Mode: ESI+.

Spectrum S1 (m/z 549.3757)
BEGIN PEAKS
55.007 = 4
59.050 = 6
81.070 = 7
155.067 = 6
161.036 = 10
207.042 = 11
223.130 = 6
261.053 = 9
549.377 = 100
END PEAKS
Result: Likely formula C30H54O7 ([M+Na]+, ion C30H54NaO7+). Another ion of the same compound would help confirm this. Estimated probability 0.92. RT 7.7 min.
Assigned peaks: m/z 59.050 C3H7O+; m/z 81.070 C6H9+; m/z 155.067 C6H12NaO3+; m/z 223.130 C11H20NaO3+; m/z 549.377 precursor

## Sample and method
Source given for the study: environmental samples
Acquired on: Q Exactive
Method: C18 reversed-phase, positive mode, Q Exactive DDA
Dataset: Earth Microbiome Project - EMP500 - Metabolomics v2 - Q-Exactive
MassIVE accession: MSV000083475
